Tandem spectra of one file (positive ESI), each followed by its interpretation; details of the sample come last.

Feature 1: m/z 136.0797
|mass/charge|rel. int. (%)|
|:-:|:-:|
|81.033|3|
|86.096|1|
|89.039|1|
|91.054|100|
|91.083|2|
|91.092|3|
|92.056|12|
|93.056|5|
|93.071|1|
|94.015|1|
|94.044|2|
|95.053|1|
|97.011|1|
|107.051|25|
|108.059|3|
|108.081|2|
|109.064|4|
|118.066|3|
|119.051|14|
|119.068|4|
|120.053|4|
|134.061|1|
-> The ion is C8H10NO+. (p = 0.92). Retention time: 2.3 min.
Annotated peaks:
  91.054 C7H7+ (CH3NO lost)
  107.051 C7H7O+ (CH3N lost)
  109.064 C7H9O+ (HCN lost)
  119.051 C8H7O+ (NH3 lost)

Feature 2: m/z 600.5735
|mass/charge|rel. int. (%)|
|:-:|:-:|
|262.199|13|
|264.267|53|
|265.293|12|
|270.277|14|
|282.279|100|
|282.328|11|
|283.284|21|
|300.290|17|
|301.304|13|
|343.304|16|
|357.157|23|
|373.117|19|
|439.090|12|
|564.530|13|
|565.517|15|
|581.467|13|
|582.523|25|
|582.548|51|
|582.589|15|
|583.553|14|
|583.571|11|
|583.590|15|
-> [M+H-H2O]+ of Cer 18:1;O2/22:2, C40H75NO3 (rule-based lipid annotation). Retention time: 16.4 min.
Annotated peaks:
  264.267 C18H34N+
  270.277 C17H36NO+
  282.279 C18H36NO+
  300.290 C18H38NO2+

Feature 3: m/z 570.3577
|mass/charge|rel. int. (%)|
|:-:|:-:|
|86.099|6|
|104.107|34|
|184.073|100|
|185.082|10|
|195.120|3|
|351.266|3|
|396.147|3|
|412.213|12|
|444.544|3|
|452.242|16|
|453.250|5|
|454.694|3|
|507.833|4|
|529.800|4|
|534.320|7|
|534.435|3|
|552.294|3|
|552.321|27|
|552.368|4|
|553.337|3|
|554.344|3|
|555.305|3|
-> Fragments are those of a lysophosphatidylcholine. Mass fits LPC 22:5, C30H52NO7P, as [M+H]+. Retention time: 9.4 min.
Annotated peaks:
  104.107 C5H14NO+
  184.073 C5H15NO4P+
  185.082 C9H13O4+

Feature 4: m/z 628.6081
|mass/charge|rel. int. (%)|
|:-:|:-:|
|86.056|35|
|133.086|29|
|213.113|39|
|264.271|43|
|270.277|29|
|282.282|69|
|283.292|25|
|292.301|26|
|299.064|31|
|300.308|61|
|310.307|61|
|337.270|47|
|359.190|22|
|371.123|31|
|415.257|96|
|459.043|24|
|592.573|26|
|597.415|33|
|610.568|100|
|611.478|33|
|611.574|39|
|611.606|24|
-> [M+H-H2O]+ of Cer 42:3;O2, C42H79NO3 (rule-based lipid annotation). Retention time: 15.5 min.
Annotated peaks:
  264.271 C18H34N+
  270.277 C17H36NO+
  282.282 C18H36NO+
  292.301 C20H38N+
